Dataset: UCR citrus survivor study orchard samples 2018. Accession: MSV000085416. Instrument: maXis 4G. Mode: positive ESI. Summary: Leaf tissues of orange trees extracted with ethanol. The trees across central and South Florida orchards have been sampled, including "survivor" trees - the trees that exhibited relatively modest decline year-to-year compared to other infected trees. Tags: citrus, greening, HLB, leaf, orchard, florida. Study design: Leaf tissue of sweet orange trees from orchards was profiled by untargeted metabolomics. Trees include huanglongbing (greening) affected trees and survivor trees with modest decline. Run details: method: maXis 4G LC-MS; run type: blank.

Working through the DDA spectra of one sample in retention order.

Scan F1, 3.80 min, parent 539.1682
strong (>30%): 281.079 [C15H14NaO4+]
medium (5-30%): 282.083 299.090
weak (<5%): 280.130 349.064 331.045 300.091 386.115 283.087 281.024 426.143
What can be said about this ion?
The ion is C30H28NaO8+. Confidence 0.99.

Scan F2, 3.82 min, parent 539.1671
strong (>30%): 281.079 [C15H14NaO4+]
medium (5-30%): 299.089 [C15H16NaO5+] 282.080
weak (<5%): 300.090 331.050 229.085 349.139 349.065
What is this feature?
The ion is C30H28NaO8+. Confidence 0.99.

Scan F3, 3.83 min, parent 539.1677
strong (>30%): 281.079 [C15H14NaO4+]
medium (5-30%): 282.081 299.089 [C15H16NaO5+] 349.061
weak (<5%): 300.096 229.087 331.050 426.141 281.133 313.042
Best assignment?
The ion is C30H28NaO8+. Confidence 0.99.

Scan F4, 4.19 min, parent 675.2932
strong (>30%): 349.141 [C20H22NaO4+] 350.145
medium (5-30%): 147.118 [C11H15+] 243.174 [C17H23O+] 345.238 347.248 346.253 163.148 [C12H19+] 244.173
weak (<5%): 317.047 351.154 351.890 81.028 249.052 [C14H10NaO3+] 323.079 400.010 435.139 346.084 614.718 314.072 445.039 203.173 247.107 350.983 385.108 405.149 346.192 424.055
What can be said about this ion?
Ion C40H44NaO8+, likely [2M+Na]+ of C20H22O4; structure open. This ion alone may not settle the call. Confidence 0.90.

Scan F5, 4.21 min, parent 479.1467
strong (>30%): 251.069 [C14H12NaO3+]
medium (5-30%): 252.072 269.077 [C14H14NaO4+]
weak (<5%): 371.102 [C25H16NaO2+] 229.087 266.067 270.083
What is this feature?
The ion is C28H24NaO6+. Confidence 0.99.

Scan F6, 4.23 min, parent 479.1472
strong (>30%): 251.068 [C14H12NaO3+]
medium (5-30%): 269.078 [C14H14NaO4+] 252.072
weak (<5%): 371.105 270.083 266.070 253.076 372.104
Best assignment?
The ion is C28H24NaO6+. Confidence 0.99.

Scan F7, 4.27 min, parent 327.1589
strong (>30%): 327.159 [C20H23O4+ precursor]
medium (5-30%): 271.097 [C16H15O4+] 297.112 [C18H17O4+] 239.071 [C15H11O3+] 285.110 259.096 [C15H15O4+] 241.049 [C14H9O4+] 255.064 [C15H11O4+] 211.077 253.087 [C16H13O3+] 183.081 [C13H11O+]
weak (<5%): 240.073 203.035 [C11H7O4+] 272.098 298.118 217.049 [C12H9O4+] 213.052 155.085 [C12H11+] 228.076 169.102 241.092 256.064 197.060 [C13H9O2+] 229.051 198.064 231.068 269.122 226.068
What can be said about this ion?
Ion C20H23O4+, likely [M+H]+ of C20H22O4; structure open. Confidence 0.98.
Possible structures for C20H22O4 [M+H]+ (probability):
  Dentatin, C=CC(C)(C)c1c2c(c(OC)c3ccc(=O)oc13)C=CC(C)(C)O2: 0.29
  C=CC(C)(C)c1c(OC)c2c(c3ccc(=O)oc13)OC(C)(C)C=C2: 0.17
  something else: 0.54

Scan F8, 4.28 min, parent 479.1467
strong (>30%): 251.068 [C14H12NaO3+]
medium (5-30%): 269.080 [C16H13O4+] 252.072 371.107 [C27H15O2+]
weak (<5%): 229.087
Identity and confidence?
The ion is C28H24NaO6+. Confidence 0.99.

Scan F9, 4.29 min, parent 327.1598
strong (>30%): 327.160 [C20H23O4+ precursor]
medium (5-30%): 271.096 [C16H15O4+] 239.072 285.112 [C17H17O4+] 297.112 [C18H17O4+] 241.049 [C14H9O4+]
weak (<5%): 259.096 [C15H15O4+] 211.074 [C14H11O2+] 255.065 [C15H11O4+] 253.086 [C16H13O3+] 272.103 [C16H16O4+•] 256.070 217.049 [C12H9O4+] 203.031 155.087 227.069 [C14H11O3+] 229.053 225.091 [C15H13O2+] 228.074 229.085 [C14H13O3+] 183.078 298.115 213.055 [C13H9O3+] 286.115 241.090 128.062 242.055 240.071
Annotation?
Ion C20H23O4+, likely [M+H]+ of C20H22O4; structure open. Confidence 0.99.
Possible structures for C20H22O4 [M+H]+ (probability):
  Dentatin, C=CC(C)(C)c1c2c(c(OC)c3ccc(=O)oc13)C=CC(C)(C)O2: 0.29
  C=CC(C)(C)c1c(OC)c2c(c3ccc(=O)oc13)OC(C)(C)C=C2: 0.17
  something else: 0.54

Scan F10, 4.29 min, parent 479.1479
strong (>30%): 251.068 [C14H12NaO3+]
medium (5-30%): 269.079 252.072
weak (<5%): 270.082 371.099 257.065
What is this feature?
The ion is C28H24NaO6+. Likely class: Coumarins and derivatives. Confidence 0.99.

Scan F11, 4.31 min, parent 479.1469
strong (>30%): 251.069
medium (5-30%): 269.079 [C14H14NaO4+] 252.072
weak (<5%): 371.101
Best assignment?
The ion is C28H24NaO6+. Likely class: Coumarins and derivatives. Confidence 0.99.

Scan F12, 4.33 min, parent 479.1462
strong (>30%): 251.069
medium (5-30%): 269.078 [C14H14NaO4+] 252.072
weak (<5%): 371.103 [C25H16NaO2+] 270.083
What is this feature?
The ion is C28H24NaO6+. Confidence 0.99.

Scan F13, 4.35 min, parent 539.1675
strong (>30%): 281.078 [C15H14NaO4+]
medium (5-30%): 299.088 [C15H16NaO5+] 282.083 331.051 349.067 [C18H14NaO6+]
weak (<5%): 259.102 313.038 243.105 317.032 379.208 280.120 295.153 379.112 281.124
Annotation?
The ion is C30H28NaO8+. Confidence 0.99.

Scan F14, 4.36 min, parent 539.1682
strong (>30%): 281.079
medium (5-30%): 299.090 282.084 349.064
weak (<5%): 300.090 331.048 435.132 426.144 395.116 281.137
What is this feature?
The ion is C30H28NaO8+. Confidence 0.99.

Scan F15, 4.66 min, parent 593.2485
strong (>30%): 349.140 371.102
medium (5-30%): 350.147 229.084 [C6H14FN2O6+] 265.087 257.070 [C17H9N2O+] 476.138 [C26H21FN2O6+•] 275.078 267.101 364.119 248.064 346.239 351.143 370.110 380.115 331.224 345.239 266.077 [C17H10F2N+] 477.139 [C30H19F2N2O2+] 244.181 496.666 363.207 369.128
weak (<5%): 465.116 [C26H19F2O6+] 267.037 303.054 337.099 387.113
Which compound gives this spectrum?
Formula only (level 4): C33H34F2N2O6, [M+H]+.

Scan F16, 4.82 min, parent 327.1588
strong (>30%): 327.159 [C20H23O4+ precursor]
medium (5-30%): 239.071 [C15H11O3+] 297.111 [C18H17O4+] 271.097 [C16H15O4+] 285.112 [C17H17O4+] 241.049 [C14H9O4+] 255.064 [C15H11O4+] 203.032 259.096 [C15H15O4+] 217.048 [C12H9O4+] 298.112
weak (<5%): 240.074 211.072 229.048 213.052 241.083 253.089 227.064 183.080 [C13H11O+] 225.094 256.071 175.040 293.083 191.034 [C10H7O4+] 243.068 255.098 184.080 185.061
What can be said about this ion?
Ion C20H23O4+, likely [M+H]+ of C20H22O4; structure open. Confidence 0.98.
Possible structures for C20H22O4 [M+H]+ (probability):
  Dentatin, C=CC(C)(C)c1c2c(c(OC)c3ccc(=O)oc13)C=CC(C)(C)O2: 0.29
  C=CC(C)(C)c1c(OC)c2c(c3ccc(=O)oc13)OC(C)(C)C=C2: 0.17
  something else: 0.54

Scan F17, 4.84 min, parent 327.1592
strong (>30%): 327.160 [C20H23O4+ precursor] 271.096 [C16H15O4+]
medium (5-30%): 239.070 [C15H11O3+] 285.112 [C17H17O4+] 241.048 297.115 259.097 [C15H15O4+] 253.085 [C16H13O3+] 213.056 255.067 217.050 [C12H9O4+] 203.034 [C11H7O4+]
weak (<5%): 240.072 272.095 183.078 211.073 227.071 [C14H11O3+] 269.084 242.057 168.059 241.078 229.050 [C13H9O4+] 255.099 286.116 185.062 298.119 201.057 260.100
Best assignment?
Ion C20H23O4+, likely [M+H]+ of C20H22O4; structure open. Confidence 0.98.
Possible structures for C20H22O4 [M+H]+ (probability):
  Dentatin, C=CC(C)(C)c1c2c(c(OC)c3ccc(=O)oc13)C=CC(C)(C)O2: 0.29
  C=CC(C)(C)c1c(OC)c2c(c3ccc(=O)oc13)OC(C)(C)C=C2: 0.17
  something else: 0.54

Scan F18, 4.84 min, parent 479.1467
strong (>30%): 251.069
medium (5-30%): 269.077 [C14H14NaO4+] 252.072
weak (<5%): 270.078 371.104 303.055
Annotation?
The ion is C28H24NaO6+. Confidence 0.99.

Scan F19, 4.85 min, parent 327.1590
strong (>30%): 327.160 [C20H23O4+ precursor]
medium (5-30%): 271.097 [C16H15O4+] 297.111 [C18H17O4+] 285.112 [C17H17O4+] 239.068 241.050 [C14H9O4+]
weak (<5%): 255.065 [C15H11O4+] 259.095 [C15H15O4+] 229.051 253.088 227.075 183.080 [C13H11O+] 240.077 [C15H12O3+•] 217.050 [C12H9O4+] 272.100 243.098 228.072 197.094 269.117 [C17H17O3+] 254.087 257.077 260.104 165.070 [C13H9+] 155.086 [C12H11+] 295.133 [C19H19O3+] 242.052 213.058 210.068
Which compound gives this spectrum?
The ion is C20H23O4+. Confidence 1.00.

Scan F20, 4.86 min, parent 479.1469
strong (>30%): 251.068 [C14H12NaO3+]
medium (5-30%): 269.080 [C16H13O4+] 252.070
weak (<5%): 270.081 253.072 371.111 372.111
Which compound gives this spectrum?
The ion is C28H24NaO6+. Confidence 0.99.
